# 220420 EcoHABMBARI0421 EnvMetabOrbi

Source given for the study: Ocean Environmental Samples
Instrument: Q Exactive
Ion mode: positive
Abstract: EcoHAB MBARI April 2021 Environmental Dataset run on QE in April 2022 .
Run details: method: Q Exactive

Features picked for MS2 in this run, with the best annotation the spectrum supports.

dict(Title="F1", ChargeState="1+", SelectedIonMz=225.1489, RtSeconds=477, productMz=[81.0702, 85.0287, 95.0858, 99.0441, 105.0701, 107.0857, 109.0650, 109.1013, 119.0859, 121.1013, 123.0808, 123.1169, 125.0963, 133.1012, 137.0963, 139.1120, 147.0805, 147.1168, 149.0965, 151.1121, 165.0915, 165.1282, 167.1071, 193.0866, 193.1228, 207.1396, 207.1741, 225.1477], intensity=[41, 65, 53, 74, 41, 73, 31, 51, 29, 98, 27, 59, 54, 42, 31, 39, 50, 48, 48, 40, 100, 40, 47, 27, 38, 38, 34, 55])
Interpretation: Composition C13H21O3+; not identified further. (p = 1.00).
Peak formulas, by exact mass: m/z 81.0702 C6H9+ loss of C7H12O3; m/z 85.0287 C4H5O2+ loss of C9H16O; m/z 95.0858 C7H11+ loss of C6H10O3; m/z 99.0441 C5H7O2+ loss of C8H14O; m/z 105.0701 C8H9+ loss of C5H12O3; m/z 107.0857 C8H11+ loss of C5H10O3; m/z 109.0650 C7H9O+ loss of C6H12O2; m/z 109.1013 C8H13+ loss of C5H8O3; m/z 119.0859 C9H11+ loss of C4H10O3; m/z 121.1013 C9H13+ loss of C4H8O3; m/z 123.0808 C8H11O+ loss of C5H10O2; m/z 123.1169 C9H15+ loss of C4H6O3; m/z 125.0963 C8H13O+ loss of C5H8O2; m/z 133.1012 C10H13+ loss of C3H8O3; m/z 137.0963 C9H13O+ loss of C4H8O2; m/z 139.1120 C9H15O+ loss of C4H6O2; m/z 147.0805 C10H11O+ loss of C3H10O2; m/z 147.1168 C11H15+ loss of C2H6O3; m/z 149.0965 C10H13O+ loss of C3H8O2; m/z 151.1121 C10H15O+ loss of C3H6O2; m/z 165.0915 C10H13O2+ loss of C3H8O; m/z 165.1282 C11H17O+ loss of C2H4O2; m/z 167.1071 C10H15O2+ loss of C3H6O; m/z 193.1228 C12H17O2+ loss of CH4O; m/z 225.1477 precursor

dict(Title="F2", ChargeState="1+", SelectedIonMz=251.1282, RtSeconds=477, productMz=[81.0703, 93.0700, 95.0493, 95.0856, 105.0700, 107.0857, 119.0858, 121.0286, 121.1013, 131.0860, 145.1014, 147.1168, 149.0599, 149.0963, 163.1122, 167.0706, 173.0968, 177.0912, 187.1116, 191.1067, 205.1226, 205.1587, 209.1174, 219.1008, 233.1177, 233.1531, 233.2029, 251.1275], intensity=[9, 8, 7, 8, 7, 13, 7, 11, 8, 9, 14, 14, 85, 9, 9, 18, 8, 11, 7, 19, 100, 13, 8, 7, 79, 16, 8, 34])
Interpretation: C14H19O4+; most likely C14H18O4 as [M+H]+. No structure assigned. (p = 0.94).
Peak formulas, by exact mass: m/z 81.0703 C6H9+ loss of C8H10O4; m/z 93.0700 C7H9+ loss of C7H10O4; m/z 95.0493 C6H7O+ loss of C8H12O3; m/z 95.0856 C7H11+ loss of C7H8O4; m/z 105.0700 C8H9+ loss of C6H10O4; m/z 107.0857 C8H11+ loss of C6H8O4; m/z 119.0858 C9H11+ loss of C5H8O4; m/z 121.0286 C7H5O2+ loss of C7H14O2; m/z 121.1013 C9H13+ loss of C5H6O4; m/z 131.0860 C10H11+ loss of C4H8O4; m/z 145.1014 C11H13+ loss of C3H6O4; m/z 147.1168 C11H15+ loss of C3H4O4; m/z 149.0599 C9H9O2+ loss of C5H10O2; m/z 149.0963 C10H13O+ loss of C4H6O3; m/z 163.1122 C11H15O+ loss of C3H4O3; m/z 167.0706 C9H11O3+ loss of C5H8O; m/z 173.0968 C12H13O+ loss of C2H6O3; m/z 177.0912 C11H13O2+ loss of C3H6O2; m/z 187.1116 C13H15O+ loss of CH2O2 + H2O; m/z 191.1067 C12H15O2+ loss of C2H4O2; m/z 205.1226 C13H17O2+ loss of CH2O2; m/z 209.1174 C12H17O3+ loss of C2H2O; m/z 233.1177 C14H17O3+ loss of H2O; m/z 251.1275 precursor

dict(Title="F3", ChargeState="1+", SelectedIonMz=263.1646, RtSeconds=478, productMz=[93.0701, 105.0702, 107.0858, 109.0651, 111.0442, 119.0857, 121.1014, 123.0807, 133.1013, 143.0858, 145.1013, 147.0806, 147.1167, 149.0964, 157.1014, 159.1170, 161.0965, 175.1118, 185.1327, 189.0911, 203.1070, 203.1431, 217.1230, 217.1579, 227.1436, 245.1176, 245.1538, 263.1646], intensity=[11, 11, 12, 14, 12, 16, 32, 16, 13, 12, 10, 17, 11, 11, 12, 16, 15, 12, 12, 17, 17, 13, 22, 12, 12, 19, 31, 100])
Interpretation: Composition C16H23O3+; not identified further. (p = 1.00).
Peak formulas, by exact mass: m/z 93.0701 C7H9+ loss of C9H14O3; m/z 105.0702 C8H9+ loss of C8H14O3; m/z 107.0858 C8H11+ loss of C8H12O3; m/z 109.0651 C7H9O+ loss of C9H14O2; m/z 111.0442 C6H7O2+ loss of C10H16O; m/z 119.0857 C9H11+ loss of C7H12O3; m/z 121.1014 C9H13+ loss of C7H10O3; m/z 123.0807 C8H11O+ loss of C8H12O2; m/z 133.1013 C10H13+ loss of C6H10O3; m/z 143.0858 C11H11+ loss of C5H12O3; m/z 145.1013 C11H13+ loss of C5H10O3; m/z 147.0806 C10H11O+ loss of C6H12O2; m/z 147.1167 C11H15+ loss of C5H8O3; m/z 149.0964 C10H13O+ loss of C6H10O2; m/z 157.1014 C12H13+ loss of C4H10O3; m/z 159.1170 C12H15+ loss of C4H8O3; m/z 161.0965 C11H13O+ loss of C5H10O2; m/z 175.1118 C12H15O+ loss of C4H8O2; m/z 185.1327 C14H17+ loss of C2H6O3; m/z 189.0911 C12H13O2+ loss of C4H10O; m/z 203.1070 C13H15O2+ loss of C3H8O; m/z 203.1431 C14H19O+ loss of C2H4O2; m/z 217.1230 C14H17O2+ loss of C2H6O; m/z 227.1436 C16H19O+ loss of 2 H2O; m/z 245.1538 C16H21O2+ loss of H2O; m/z 263.1646 precursor

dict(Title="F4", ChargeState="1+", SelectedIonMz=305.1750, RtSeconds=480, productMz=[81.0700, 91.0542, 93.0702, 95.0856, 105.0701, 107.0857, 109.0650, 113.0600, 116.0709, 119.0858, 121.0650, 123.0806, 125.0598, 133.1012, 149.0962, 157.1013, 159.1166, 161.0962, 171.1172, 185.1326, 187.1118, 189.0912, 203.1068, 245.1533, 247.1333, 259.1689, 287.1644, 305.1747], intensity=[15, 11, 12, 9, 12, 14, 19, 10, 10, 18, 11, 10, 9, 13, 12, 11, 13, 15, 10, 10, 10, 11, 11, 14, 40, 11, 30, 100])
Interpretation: Composition C18H25O4+; not identified further. (p = 1.00).
Peak formulas, by exact mass: m/z 81.0700 C6H9+; m/z 91.0542 C7H7+; m/z 93.0702 C7H9+; m/z 95.0856 C7H11+; m/z 105.0701 C8H9+; m/z 107.0857 C8H11+ loss of C10H14O4; m/z 109.0650 C7H9O+ loss of C11H16O3; m/z 113.0600 C6H9O2+ loss of C12H16O2; m/z 119.0858 C9H11+ loss of C9H14O4; m/z 121.0650 C8H9O+ loss of C10H16O3; m/z 123.0806 C8H11O+ loss of C10H14O3; m/z 125.0598 C7H9O2+ loss of C11H16O2; m/z 133.1012 C10H13+ loss of C8H12O4; m/z 149.0962 C10H13O+ loss of C8H12O3; m/z 157.1013 C12H13+ loss of C6H12O4; m/z 159.1166 C12H15+ loss of C6H10O4; m/z 161.0962 C11H13O+ loss of C7H12O3; m/z 171.1172 C13H15+ loss of C5H10O4; m/z 185.1326 C14H17+ loss of C4H8O4; m/z 187.1118 C13H15O+ loss of C5H10O3; m/z 189.0912 C12H13O2+ loss of C6H12O2; m/z 203.1068 C13H15O2+ loss of C5H10O2; m/z 245.1533 C16H21O2+ loss of C2H4O2; m/z 247.1333 C15H19O3+ loss of C3H6O; m/z 259.1689 C17H23O2+ loss of CH2O2; m/z 287.1644 C18H23O3+ loss of H2O; m/z 305.1747 precursor

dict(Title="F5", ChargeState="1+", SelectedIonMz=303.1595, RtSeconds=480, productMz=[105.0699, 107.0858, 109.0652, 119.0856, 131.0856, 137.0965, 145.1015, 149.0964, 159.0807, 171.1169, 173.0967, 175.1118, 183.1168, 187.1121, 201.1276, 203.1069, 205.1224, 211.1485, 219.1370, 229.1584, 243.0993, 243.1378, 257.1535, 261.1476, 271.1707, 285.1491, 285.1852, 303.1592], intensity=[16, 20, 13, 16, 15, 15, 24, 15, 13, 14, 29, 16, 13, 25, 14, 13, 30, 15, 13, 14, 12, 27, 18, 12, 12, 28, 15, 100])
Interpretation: Composition C18H23O4+; not identified further. (p = 0.99).
Peak formulas, by exact mass: m/z 105.0699 C8H9+ loss of C10H14O4; m/z 107.0858 C8H11+ loss of C10H12O4; m/z 109.0652 C7H9O+ loss of C11H14O3; m/z 119.0856 C9H11+ loss of C9H12O4; m/z 131.0856 C10H11+ loss of C8H12O4; m/z 137.0965 C9H13O+ loss of C9H10O3; m/z 145.1015 C11H13+ loss of C7H10O4; m/z 149.0964 C10H13O+ loss of C8H10O3; m/z 159.0807 C11H11O+ loss of C7H12O3; m/z 171.1169 C13H15+ loss of C5H8O4; m/z 173.0967 C12H13O+ loss of C6H10O3; m/z 175.1118 C12H15O+ loss of C6H8O3; m/z 183.1168 C14H15+ loss of C4H8O4; m/z 187.1121 C13H15O+ loss of C5H8O3; m/z 201.1276 C14H17O+ loss of C4H6O3; m/z 203.1069 C13H15O2+ loss of C5H8O2; m/z 205.1224 C13H17O2+ loss of C5H6O2; m/z 211.1485 C16H19+ loss of C2H4O4; m/z 229.1584 C16H21O+ loss of C2H2O3; m/z 243.1378 C16H19O2+ loss of C2H4O2; m/z 257.1535 C17H21O2+ loss of CH2O2; m/z 285.1491 C18H21O3+ loss of H2O; m/z 303.1592 precursor

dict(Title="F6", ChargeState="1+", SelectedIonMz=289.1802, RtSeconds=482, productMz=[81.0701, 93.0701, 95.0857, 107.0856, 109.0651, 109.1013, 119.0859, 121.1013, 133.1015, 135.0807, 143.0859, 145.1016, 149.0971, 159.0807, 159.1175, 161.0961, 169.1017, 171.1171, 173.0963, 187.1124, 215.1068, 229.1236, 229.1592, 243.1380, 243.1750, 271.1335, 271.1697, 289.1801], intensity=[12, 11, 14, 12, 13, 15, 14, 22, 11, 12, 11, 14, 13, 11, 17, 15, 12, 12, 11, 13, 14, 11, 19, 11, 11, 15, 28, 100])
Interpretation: Composition C18H25O3+; not identified further. (p = 0.99).
Peak formulas, by exact mass: m/z 81.0701 C6H9+; m/z 93.0701 C7H9+ loss of C11H16O3; m/z 95.0857 C7H11+ loss of C11H14O3; m/z 107.0856 C8H11+ loss of C10H14O3; m/z 109.0651 C7H9O+ loss of C11H16O2; m/z 109.1013 C8H13+ loss of C10H12O3; m/z 119.0859 C9H11+ loss of C9H14O3; m/z 121.1013 C9H13+ loss of C9H12O3; m/z 133.1015 C10H13+ loss of C8H12O3; m/z 135.0807 C9H11O+ loss of C9H14O2; m/z 143.0859 C11H11+ loss of C7H14O3; m/z 145.1016 C11H13+ loss of C7H12O3; m/z 149.0971 C10H13O+ loss of C8H12O2; m/z 159.0807 C11H11O+ loss of C7H14O2; m/z 159.1175 C12H15+ loss of C6H10O3; m/z 161.0961 C11H13O+ loss of C7H12O2; m/z 169.1017 C13H13+ loss of C5H12O3; m/z 171.1171 C13H15+ loss of C5H10O3; m/z 173.0963 C12H13O+ loss of C6H12O2; m/z 187.1124 C13H15O+ loss of C5H10O2; m/z 215.1068 C14H15O2+ loss of C4H10O; m/z 229.1236 C15H17O2+ loss of C3H8O; m/z 229.1592 C16H21O+ loss of C2H4O2; m/z 243.1380 C16H19O2+ loss of C2H6O; m/z 243.1750 C17H23O+ loss of CH2O2; m/z 271.1697 C18H23O2+ loss of H2O; m/z 289.1801 precursor

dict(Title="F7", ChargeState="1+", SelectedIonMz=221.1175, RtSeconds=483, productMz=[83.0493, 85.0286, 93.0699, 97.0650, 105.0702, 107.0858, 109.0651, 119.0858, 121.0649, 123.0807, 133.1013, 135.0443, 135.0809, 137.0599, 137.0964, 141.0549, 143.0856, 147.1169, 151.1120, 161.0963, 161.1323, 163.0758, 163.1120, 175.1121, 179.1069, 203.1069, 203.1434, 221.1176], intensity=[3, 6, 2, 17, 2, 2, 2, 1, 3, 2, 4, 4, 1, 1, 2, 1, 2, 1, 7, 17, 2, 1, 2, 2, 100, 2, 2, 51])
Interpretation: Composition C13H17O3+; not identified further. (p = 1.00).
Peak formulas, by exact mass: m/z 85.0286 C4H5O2+ loss of C9H12O; m/z 97.0650 C6H9O+ loss of C7H8O2; m/z 133.1013 C10H13+ loss of C3H4O3; m/z 151.1120 C10H15O+ loss of C3H2O2; m/z 161.0963 C11H13O+ loss of C2H4O2; m/z 179.1069 C11H15O2+ loss of C2H2O; m/z 221.1176 precursor

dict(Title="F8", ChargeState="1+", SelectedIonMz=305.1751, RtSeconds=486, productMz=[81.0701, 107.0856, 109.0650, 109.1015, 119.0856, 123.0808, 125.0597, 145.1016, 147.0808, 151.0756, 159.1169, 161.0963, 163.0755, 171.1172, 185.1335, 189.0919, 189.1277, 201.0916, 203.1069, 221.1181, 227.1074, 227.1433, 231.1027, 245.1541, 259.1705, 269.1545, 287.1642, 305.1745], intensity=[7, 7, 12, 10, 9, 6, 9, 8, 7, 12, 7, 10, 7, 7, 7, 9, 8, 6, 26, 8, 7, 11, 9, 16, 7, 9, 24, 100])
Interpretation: Composition C18H25O4+; not identified further. (p = 1.00).
Peak formulas, by exact mass: m/z 81.0701 C6H9+; m/z 107.0856 C8H11+ loss of C10H14O4; m/z 109.0650 C7H9O+ loss of C11H16O3; m/z 109.1015 C8H13+ loss of C10H12O4; m/z 119.0856 C9H11+ loss of C9H14O4; m/z 123.0808 C8H11O+ loss of C10H14O3; m/z 125.0597 C7H9O2+ loss of C11H16O2; m/z 145.1016 C11H13+ loss of C7H12O4; m/z 147.0808 C10H11O+ loss of C8H14O3; m/z 151.0756 C9H11O2+ loss of C9H14O2; m/z 159.1169 C12H15+ loss of C6H10O4; m/z 161.0963 C11H13O+ loss of C7H12O3; m/z 163.0755 C10H11O2+ loss of C8H14O2; m/z 171.1172 C13H15+ loss of C5H10O4; m/z 185.1335 C14H17+ loss of C4H8O4; m/z 189.0919 C12H13O2+ loss of C6H12O2; m/z 189.1277 C13H17O+ loss of C5H8O3; m/z 201.0916 C13H13O2+ loss of C5H12O2; m/z 203.1069 C13H15O2+ loss of C5H10O2; m/z 221.1181 C13H17O3+ loss of C5H8O; m/z 227.1074 C15H15O2+ loss of C3H10O2; m/z 227.1433 C16H19O+ loss of C2H6O3; m/z 231.1027 C14H15O3+ loss of C4H10O; m/z 245.1541 C16H21O2+ loss of C2H4O2; m/z 259.1705 C17H23O2+ loss of CH2O2; m/z 269.1545 C18H21O2+ loss of 2 H2O; m/z 287.1642 C18H23O3+ loss of H2O; m/z 305.1745 precursor

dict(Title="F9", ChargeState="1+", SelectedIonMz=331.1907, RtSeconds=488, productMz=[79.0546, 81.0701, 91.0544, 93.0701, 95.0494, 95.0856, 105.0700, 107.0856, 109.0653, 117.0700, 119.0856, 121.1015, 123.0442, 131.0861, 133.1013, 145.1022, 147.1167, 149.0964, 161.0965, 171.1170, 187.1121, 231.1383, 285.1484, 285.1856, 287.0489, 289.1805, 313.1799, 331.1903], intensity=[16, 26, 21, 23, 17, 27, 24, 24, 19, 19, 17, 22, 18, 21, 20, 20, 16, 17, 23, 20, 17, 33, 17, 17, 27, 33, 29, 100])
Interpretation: Composition C20H27O4+; not identified further. (p = 1.00).
Peak formulas, by exact mass: m/z 79.0546 C6H7+; m/z 81.0701 C6H9+; m/z 91.0544 C7H7+; m/z 93.0701 C7H9+; m/z 95.0494 C6H7O+; m/z 95.0856 C7H11+; m/z 105.0700 C8H9+; m/z 107.0856 C8H11+; m/z 109.0653 C7H9O+; m/z 117.0700 C9H9+; m/z 119.0856 C9H11+; m/z 121.1015 C9H13+; m/z 123.0442 C7H7O2+; m/z 131.0861 C10H11+; m/z 133.1013 C10H13+ loss of C10H14O4; m/z 145.1022 C11H13+ loss of C9H14O4; m/z 147.1167 C11H15+ loss of C9H12O4; m/z 149.0964 C10H13O+ loss of C10H14O3; m/z 161.0965 C11H13O+ loss of C9H14O3; m/z 171.1170 C13H15+ loss of C7H12O4; m/z 187.1121 C13H15O+ loss of C7H12O3; m/z 231.1383 C15H19O2+ loss of C5H8O2; m/z 285.1484 C18H21O3+ loss of C2H6O; m/z 285.1856 C19H25O2+ loss of CH2O2; m/z 289.1805 C18H25O3+ loss of C2H2O; m/z 313.1799 C20H25O3+ loss of H2O; m/z 331.1903 precursor

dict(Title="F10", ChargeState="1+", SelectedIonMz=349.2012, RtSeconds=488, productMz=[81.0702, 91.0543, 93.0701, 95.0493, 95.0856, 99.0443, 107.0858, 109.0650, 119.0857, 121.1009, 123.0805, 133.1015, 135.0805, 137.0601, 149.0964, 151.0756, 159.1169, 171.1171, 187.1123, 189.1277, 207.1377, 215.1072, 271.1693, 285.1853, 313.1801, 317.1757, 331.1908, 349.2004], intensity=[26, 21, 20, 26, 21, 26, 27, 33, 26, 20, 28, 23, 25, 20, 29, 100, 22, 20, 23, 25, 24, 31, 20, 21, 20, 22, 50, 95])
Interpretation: Composition C20H29O5+; not identified further. (p = 1.00).
Peak formulas, by exact mass: m/z 81.0702 C6H9+; m/z 91.0543 C7H7+; m/z 93.0701 C7H9+; m/z 95.0493 C6H7O+; m/z 95.0856 C7H11+; m/z 99.0443 C5H7O2+; m/z 107.0858 C8H11+; m/z 109.0650 C7H9O+; m/z 119.0857 C9H11+; m/z 121.1009 C9H13+; m/z 123.0805 C8H11O+; m/z 133.1015 C10H13+; m/z 135.0805 C9H11O+; m/z 137.0601 C8H9O2+; m/z 149.0964 C10H13O+; m/z 151.0756 C9H11O2+ loss of C11H18O3; m/z 159.1169 C12H15+ loss of C8H14O5; m/z 171.1171 C13H15+ loss of C7H14O5; m/z 187.1123 C13H15O+ loss of C7H14O4; m/z 189.1277 C13H17O+ loss of C7H12O4; m/z 207.1377 C13H19O2+ loss of C7H10O3; m/z 215.1072 C14H15O2+ loss of C6H14O3; m/z 271.1693 C18H23O2+ loss of C2H6O3; m/z 285.1853 C19H25O2+ loss of CH2O2 + H2O; m/z 313.1801 C20H25O3+ loss of 2 H2O; m/z 317.1757 C19H25O4+ loss of CH4O; m/z 331.1908 C20H27O4+ loss of H2O; m/z 349.2004 precursor

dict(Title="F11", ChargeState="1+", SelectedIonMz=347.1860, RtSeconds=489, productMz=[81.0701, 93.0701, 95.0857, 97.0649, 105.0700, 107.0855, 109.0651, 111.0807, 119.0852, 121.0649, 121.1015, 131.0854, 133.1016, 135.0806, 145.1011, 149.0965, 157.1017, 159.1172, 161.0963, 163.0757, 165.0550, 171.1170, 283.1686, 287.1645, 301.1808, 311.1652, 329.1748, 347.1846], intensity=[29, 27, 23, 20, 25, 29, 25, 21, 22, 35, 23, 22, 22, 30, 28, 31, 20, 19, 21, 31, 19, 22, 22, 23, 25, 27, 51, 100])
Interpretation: Composition C20H27O5+; not identified further. (p = 0.99).
Peak formulas, by exact mass: m/z 81.0701 C6H9+; m/z 93.0701 C7H9+; m/z 95.0857 C7H11+; m/z 97.0649 C6H9O+; m/z 105.0700 C8H9+; m/z 107.0855 C8H11+; m/z 109.0651 C7H9O+; m/z 111.0807 C7H11O+; m/z 119.0852 C9H11+; m/z 121.0649 C8H9O+; m/z 121.1015 C9H13+; m/z 131.0854 C10H11+; m/z 133.1016 C10H13+; m/z 135.0806 C9H11O+; m/z 145.1011 C11H13+; m/z 149.0965 C10H13O+ loss of C10H14O4; m/z 157.1017 C12H13+ loss of C8H14O5; m/z 159.1172 C12H15+ loss of C8H12O5; m/z 161.0963 C11H13O+ loss of C9H14O4; m/z 163.0757 C10H11O2+ loss of C10H16O3; m/z 165.0550 C9H9O3+ loss of C11H18O2; m/z 171.1170 C13H15+ loss of C7H12O5; m/z 287.1645 C18H23O3+ loss of C2H4O2; m/z 301.1808 C19H25O3+ loss of CH2O2; m/z 311.1652 C20H23O3+ loss of 2 H2O; m/z 329.1748 C20H25O4+ loss of H2O; m/z 347.1846 precursor

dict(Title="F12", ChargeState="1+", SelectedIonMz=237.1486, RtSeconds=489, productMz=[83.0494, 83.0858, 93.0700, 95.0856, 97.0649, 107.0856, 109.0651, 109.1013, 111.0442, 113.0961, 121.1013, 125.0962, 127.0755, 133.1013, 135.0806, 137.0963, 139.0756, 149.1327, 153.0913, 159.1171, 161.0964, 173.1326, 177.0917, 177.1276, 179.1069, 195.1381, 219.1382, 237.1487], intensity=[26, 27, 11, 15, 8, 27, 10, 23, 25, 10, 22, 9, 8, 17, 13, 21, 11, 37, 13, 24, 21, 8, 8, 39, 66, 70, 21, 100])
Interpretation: C14H21O3+; most likely C14H20O3 as [M+H]+. No structure assigned. (p = 0.78).
Peak formulas, by exact mass: m/z 83.0494 C5H7O+ loss of C9H14O2; m/z 83.0858 C6H11+ loss of C8H10O3; m/z 93.0700 C7H9+ loss of C7H12O3; m/z 95.0856 C7H11+ loss of C7H10O3; m/z 97.0649 C6H9O+ loss of C8H12O2; m/z 107.0856 C8H11+ loss of C6H10O3; m/z 109.0651 C7H9O+ loss of C7H12O2; m/z 109.1013 C8H13+ loss of C6H8O3; m/z 111.0442 C6H7O2+ loss of C8H14O; m/z 113.0961 C7H13O+ loss of C7H8O2; m/z 121.1013 C9H13+ loss of C5H8O3; m/z 125.0962 C8H13O+ loss of C6H8O2; m/z 127.0755 C7H11O2+ loss of C7H10O; m/z 133.1013 C10H13+ loss of C4H8O3; m/z 135.0806 C9H11O+ loss of C5H10O2; m/z 137.0963 C9H13O+ loss of C5H8O2; m/z 139.0756 C8H11O2+ loss of C6H10O; m/z 149.1327 C11H17+ loss of C3H4O3; m/z 153.0913 C9H13O2+ loss of C5H8O; m/z 159.1171 C12H15+ loss of C2H6O3; m/z 161.0964 C11H13O+ loss of C3H8O2; m/z 173.1326 C13H17+ loss of CH2O2 + H2O; m/z 177.0917 C11H13O2+ loss of C3H8O; m/z 177.1276 C12H17O+ loss of C2H4O2; m/z 179.1069 C11H15O2+ loss of C3H6O; m/z 195.1381 C12H19O2+ loss of C2H2O; m/z 219.1382 C14H19O2+ loss of H2O; m/z 237.1487 precursor

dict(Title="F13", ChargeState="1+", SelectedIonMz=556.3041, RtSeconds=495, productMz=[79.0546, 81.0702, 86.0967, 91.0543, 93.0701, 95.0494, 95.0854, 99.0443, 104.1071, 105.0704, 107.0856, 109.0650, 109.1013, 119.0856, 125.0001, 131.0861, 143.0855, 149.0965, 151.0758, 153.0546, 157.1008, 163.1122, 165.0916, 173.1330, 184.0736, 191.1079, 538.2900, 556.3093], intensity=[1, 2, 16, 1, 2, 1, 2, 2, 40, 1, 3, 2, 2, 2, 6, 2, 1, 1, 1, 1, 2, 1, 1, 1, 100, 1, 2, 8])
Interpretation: Composition C28H47NO8P+; not identified further. (p = 0.99).
Peak formulas, by exact mass: m/z 86.0967 C5H12N+; m/z 104.1071 C5H14NO+; m/z 125.0001 C2H6O4P+; m/z 184.0736 C5H15NO4P+; m/z 556.3093 precursor

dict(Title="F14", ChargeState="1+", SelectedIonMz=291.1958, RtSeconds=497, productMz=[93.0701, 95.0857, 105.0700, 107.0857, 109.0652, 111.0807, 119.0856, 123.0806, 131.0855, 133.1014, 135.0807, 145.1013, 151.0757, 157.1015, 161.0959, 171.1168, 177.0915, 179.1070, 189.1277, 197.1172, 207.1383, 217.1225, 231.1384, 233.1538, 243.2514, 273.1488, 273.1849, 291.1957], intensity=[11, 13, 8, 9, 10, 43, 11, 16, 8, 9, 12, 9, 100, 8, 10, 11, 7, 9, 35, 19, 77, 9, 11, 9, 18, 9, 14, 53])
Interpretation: Composition C18H27O3+; not identified further. (p = 0.99).
Peak formulas, by exact mass: m/z 93.0701 C7H9+ loss of C11H18O3; m/z 95.0857 C7H11+ loss of C11H16O3; m/z 105.0700 C8H9+ loss of C10H18O3; m/z 107.0857 C8H11+ loss of C10H16O3; m/z 109.0652 C7H9O+ loss of C11H18O2; m/z 111.0807 C7H11O+ loss of C11H16O2; m/z 119.0856 C9H11+ loss of C9H16O3; m/z 123.0806 C8H11O+ loss of C10H16O2; m/z 131.0855 C10H11+ loss of C8H16O3; m/z 133.1014 C10H13+ loss of C8H14O3; m/z 135.0807 C9H11O+ loss of C9H16O2; m/z 145.1013 C11H13+ loss of C7H14O3; m/z 151.0757 C9H11O2+ loss of C9H16O; m/z 157.1015 C12H13+ loss of C6H14O3; m/z 161.0959 C11H13O+ loss of C7H14O2; m/z 171.1168 C13H15+ loss of C5H12O3; m/z 177.0915 C11H13O2+ loss of C7H14O; m/z 179.1070 C11H15O2+ loss of C7H12O; m/z 189.1277 C13H17O+ loss of C5H10O2; m/z 197.1172 C11H17O3+ loss of C7H10; m/z 207.1383 C13H19O2+ loss of C5H8O; m/z 217.1225 C14H17O2+ loss of C4H10O; m/z 231.1384 C15H19O2+ loss of C3H8O; m/z 233.1538 C15H21O2+ loss of C3H6O; m/z 273.1849 C18H25O2+ loss of H2O; m/z 291.1957 precursor

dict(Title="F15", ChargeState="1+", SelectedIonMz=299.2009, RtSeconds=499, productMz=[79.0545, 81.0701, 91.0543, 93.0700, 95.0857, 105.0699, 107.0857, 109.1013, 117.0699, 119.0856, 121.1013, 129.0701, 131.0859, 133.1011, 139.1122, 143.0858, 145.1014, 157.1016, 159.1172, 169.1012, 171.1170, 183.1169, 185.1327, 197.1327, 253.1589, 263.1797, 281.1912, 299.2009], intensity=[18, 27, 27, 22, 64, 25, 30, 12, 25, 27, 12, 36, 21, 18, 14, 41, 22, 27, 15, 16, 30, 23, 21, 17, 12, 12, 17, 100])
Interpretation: Composition C20H27O2+; not identified further. (p = 1.00).
Peak formulas, by exact mass: m/z 79.0545 C6H7+; m/z 81.0701 C6H9+; m/z 91.0543 C7H7+; m/z 93.0700 C7H9+; m/z 95.0857 C7H11+; m/z 105.0699 C8H9+ loss of C12H18O2; m/z 107.0857 C8H11+ loss of C12H16O2; m/z 109.1013 C8H13+ loss of C12H14O2; m/z 117.0699 C9H9+ loss of C11H18O2; m/z 119.0856 C9H11+ loss of C11H16O2; m/z 121.1013 C9H13+ loss of C11H14O2; m/z 129.0701 C10H9+ loss of C10H18O2; m/z 131.0859 C10H11+ loss of C10H16O2; m/z 133.1011 C10H13+ loss of C10H14O2; m/z 139.1122 C9H15O+ loss of C11H12O; m/z 143.0858 C11H11+ loss of C9H16O2; m/z 145.1014 C11H13+ loss of C9H14O2; m/z 157.1016 C12H13+ loss of C8H14O2; m/z 159.1172 C12H15+ loss of C8H12O2; m/z 169.1012 C13H13+ loss of C7H14O2; m/z 171.1170 C13H15+ loss of C7H12O2; m/z 183.1169 C14H15+ loss of C6H12O2; m/z 185.1327 C14H17+ loss of C6H10O2; m/z 197.1327 C15H17+ loss of C5H10O2; m/z 253.1589 C18H21O+ loss of C2H6O; m/z 263.1797 C20H23+ loss of 2 H2O; m/z 281.1912 C20H25O+ loss of H2O; m/z 299.2009 precursor

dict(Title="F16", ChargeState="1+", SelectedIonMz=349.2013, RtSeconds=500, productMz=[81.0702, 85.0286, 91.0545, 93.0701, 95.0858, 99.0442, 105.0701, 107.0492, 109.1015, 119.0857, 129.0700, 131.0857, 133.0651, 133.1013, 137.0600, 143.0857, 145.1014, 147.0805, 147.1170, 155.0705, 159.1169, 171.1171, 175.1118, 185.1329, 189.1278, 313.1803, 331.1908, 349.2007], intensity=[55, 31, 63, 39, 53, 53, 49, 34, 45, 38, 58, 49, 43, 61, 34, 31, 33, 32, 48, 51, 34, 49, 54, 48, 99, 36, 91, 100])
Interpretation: Composition C20H29O5+; not identified further. (p = 1.00).
Peak formulas, by exact mass: m/z 81.0702 C6H9+; m/z 85.0286 C4H5O2+; m/z 91.0545 C7H7+; m/z 93.0701 C7H9+; m/z 95.0858 C7H11+; m/z 99.0442 C5H7O2+; m/z 105.0701 C8H9+; m/z 107.0492 C7H7O+; m/z 109.1015 C8H13+; m/z 119.0857 C9H11+; m/z 129.0700 C10H9+; m/z 131.0857 C10H11+; m/z 133.0651 C9H9O+; m/z 133.1013 C10H13+; m/z 137.0600 C8H9O2+; m/z 143.0857 C11H11+; m/z 145.1014 C11H13+; m/z 147.0805 C10H11O+; m/z 147.1170 C11H15+; m/z 155.0705 C8H11O3+ loss of C12H18O2; m/z 159.1169 C12H15+ loss of C8H14O5; m/z 171.1171 C13H15+ loss of C7H14O5; m/z 175.1118 C12H15O+ loss of C8H14O4; m/z 185.1329 C14H17+ loss of C6H12O5; m/z 189.1278 C13H17O+ loss of C7H12O4; m/z 313.1803 C20H25O3+ loss of 2 H2O; m/z 331.1908 C20H27O4+ loss of H2O; m/z 349.2007 precursor

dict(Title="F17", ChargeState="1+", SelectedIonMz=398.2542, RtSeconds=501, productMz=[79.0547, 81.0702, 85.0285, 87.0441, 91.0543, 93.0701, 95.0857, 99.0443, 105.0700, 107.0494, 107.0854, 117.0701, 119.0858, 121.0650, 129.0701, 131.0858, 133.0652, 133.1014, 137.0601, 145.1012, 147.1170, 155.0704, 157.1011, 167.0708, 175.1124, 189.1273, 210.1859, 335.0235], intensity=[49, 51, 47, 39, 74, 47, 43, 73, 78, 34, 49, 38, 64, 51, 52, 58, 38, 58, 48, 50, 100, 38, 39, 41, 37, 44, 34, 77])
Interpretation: Composition C21H36NO6+; not identified further. (p = 0.90).
Peak formulas, by exact mass: m/z 79.0547 C6H7+; m/z 81.0702 C6H9+; m/z 85.0285 C4H5O2+; m/z 87.0441 C4H7O2+; m/z 91.0543 C7H7+; m/z 93.0701 C7H9+; m/z 95.0857 C7H11+; m/z 99.0443 C5H7O2+; m/z 105.0700 C8H9+; m/z 107.0494 C7H7O+; m/z 107.0854 C8H11+; m/z 117.0701 C9H9+; m/z 119.0858 C9H11+; m/z 121.0650 C8H9O+; m/z 129.0701 C10H9+; m/z 131.0858 C10H11+; m/z 133.0652 C9H9O+; m/z 133.1014 C10H13+; m/z 137.0601 C8H9O2+; m/z 145.1012 C11H13+; m/z 147.1170 C11H15+; m/z 155.0704 C8H11O3+; m/z 157.1011 C12H13+; m/z 167.0708 C9H11O3+; m/z 175.1124 C12H15O+; m/z 189.1273 C13H17O+; m/z 210.1859 C13H24NO+ loss of C8H12O5

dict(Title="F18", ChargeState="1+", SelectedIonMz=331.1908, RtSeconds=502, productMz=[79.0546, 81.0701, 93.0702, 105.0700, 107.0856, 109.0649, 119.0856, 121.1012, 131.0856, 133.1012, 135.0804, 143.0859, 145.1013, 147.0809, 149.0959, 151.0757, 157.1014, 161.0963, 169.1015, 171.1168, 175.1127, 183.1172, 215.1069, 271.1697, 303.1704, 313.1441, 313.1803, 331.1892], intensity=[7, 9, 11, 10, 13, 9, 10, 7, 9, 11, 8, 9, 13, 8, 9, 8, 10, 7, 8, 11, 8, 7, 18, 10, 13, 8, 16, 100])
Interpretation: Composition C20H27O4+; not identified further. (p = 0.99).
Peak formulas, by exact mass: m/z 79.0546 C6H7+; m/z 81.0701 C6H9+; m/z 93.0702 C7H9+; m/z 105.0700 C8H9+; m/z 107.0856 C8H11+; m/z 109.0649 C7H9O+; m/z 119.0856 C9H11+; m/z 121.1012 C9H13+; m/z 131.0856 C10H11+; m/z 133.1012 C10H13+ loss of C10H14O4; m/z 135.0804 C9H11O+ loss of C11H16O3; m/z 143.0859 C11H11+ loss of C9H16O4; m/z 145.1013 C11H13+ loss of C9H14O4; m/z 147.0809 C10H11O+ loss of C10H16O3; m/z 149.0959 C10H13O+ loss of C10H14O3; m/z 151.0757 C9H11O2+ loss of C11H16O2; m/z 157.1014 C12H13+ loss of C8H14O4; m/z 161.0963 C11H13O+ loss of C9H14O3; m/z 169.1015 C13H13+ loss of C7H14O4; m/z 171.1168 C13H15+ loss of C7H12O4; m/z 175.1127 C12H15O+ loss of C8H12O3; m/z 183.1172 C14H15+ loss of C6H12O4; m/z 215.1069 C14H15O2+ loss of C6H12O2; m/z 271.1697 C18H23O2+ loss of C2H4O2; m/z 313.1803 C20H25O3+ loss of H2O; m/z 331.1892 precursor

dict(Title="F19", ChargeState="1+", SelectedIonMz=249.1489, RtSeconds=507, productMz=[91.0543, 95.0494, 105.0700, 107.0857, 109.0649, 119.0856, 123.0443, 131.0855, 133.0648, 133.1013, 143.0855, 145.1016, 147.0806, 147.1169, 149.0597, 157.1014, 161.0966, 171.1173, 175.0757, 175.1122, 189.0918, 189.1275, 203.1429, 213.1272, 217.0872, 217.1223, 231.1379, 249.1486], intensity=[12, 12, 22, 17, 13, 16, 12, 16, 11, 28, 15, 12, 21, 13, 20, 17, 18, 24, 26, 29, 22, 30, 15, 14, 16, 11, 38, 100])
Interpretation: Composition C15H21O3+; not identified further. (p = 1.00).
Peak formulas, by exact mass: m/z 91.0543 C7H7+ loss of C8H14O3; m/z 95.0494 C6H7O+ loss of C9H14O2; m/z 105.0700 C8H9+ loss of C7H12O3; m/z 107.0857 C8H11+ loss of C7H10O3; m/z 109.0649 C7H9O+ loss of C8H12O2; m/z 119.0856 C9H11+ loss of C6H10O3; m/z 123.0443 C7H7O2+ loss of C8H14O; m/z 131.0855 C10H11+ loss of C5H10O3; m/z 133.0648 C9H9O+ loss of C6H12O2; m/z 133.1013 C10H13+ loss of C5H8O3; m/z 143.0855 C11H11+ loss of C4H10O3; m/z 145.1016 C11H13+ loss of C4H8O3; m/z 147.0806 C10H11O+ loss of C5H10O2; m/z 147.1169 C11H15+ loss of C4H6O3; m/z 149.0597 C9H9O2+ loss of C6H12O; m/z 157.1014 C12H13+ loss of C3H8O3; m/z 161.0966 C11H13O+ loss of C4H8O2; m/z 171.1173 C13H15+ loss of C2H6O3; m/z 175.0757 C11H11O2+ loss of C4H10O; m/z 175.1122 C12H15O+ loss of C3H6O2; m/z 189.0918 C12H13O2+ loss of C3H8O; m/z 189.1275 C13H17O+ loss of C2H4O2; m/z 203.1429 C14H19O+ loss of CH2O2; m/z 213.1272 C15H17O+ loss of 2 H2O; m/z 217.1223 C14H17O2+ loss of CH4O; m/z 231.1379 C15H19O2+ loss of H2O; m/z 249.1486 precursor

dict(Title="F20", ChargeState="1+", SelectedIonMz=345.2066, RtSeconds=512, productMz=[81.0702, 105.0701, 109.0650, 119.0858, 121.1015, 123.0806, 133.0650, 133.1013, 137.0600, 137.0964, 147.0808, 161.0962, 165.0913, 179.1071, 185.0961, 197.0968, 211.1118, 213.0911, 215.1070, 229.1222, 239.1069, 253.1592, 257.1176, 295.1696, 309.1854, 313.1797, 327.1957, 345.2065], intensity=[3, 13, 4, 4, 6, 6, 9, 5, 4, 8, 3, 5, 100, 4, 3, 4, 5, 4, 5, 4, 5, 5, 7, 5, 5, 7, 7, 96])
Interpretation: Composition C21H29O4+; not identified further. (p = 1.00).
Peak formulas, by exact mass: m/z 105.0701 C8H9+; m/z 119.0858 C9H11+; m/z 121.1015 C9H13+; m/z 123.0806 C8H11O+; m/z 133.0650 C9H9O+; m/z 133.1013 C10H13+; m/z 137.0964 C9H13O+; m/z 161.0962 C11H13O+ loss of C10H16O3; m/z 165.0913 C10H13O2+ loss of C11H16O2; m/z 179.1071 C11H15O2+ loss of C10H14O2; m/z 211.1118 C15H15O+ loss of C6H14O3; m/z 215.1070 C14H15O2+ loss of C7H14O2; m/z 229.1222 C15H17O2+ loss of C6H12O2; m/z 253.1592 C18H21O+ loss of C3H8O3; m/z 257.1176 C16H17O3+ loss of C5H12O; m/z 295.1696 C20H23O2+ loss of CH6O2; m/z 309.1854 C21H25O2+ loss of 2 H2O; m/z 313.1797 C20H25O3+ loss of CH4O; m/z 327.1957 C21H27O3+ loss of H2O; m/z 345.2065 precursor
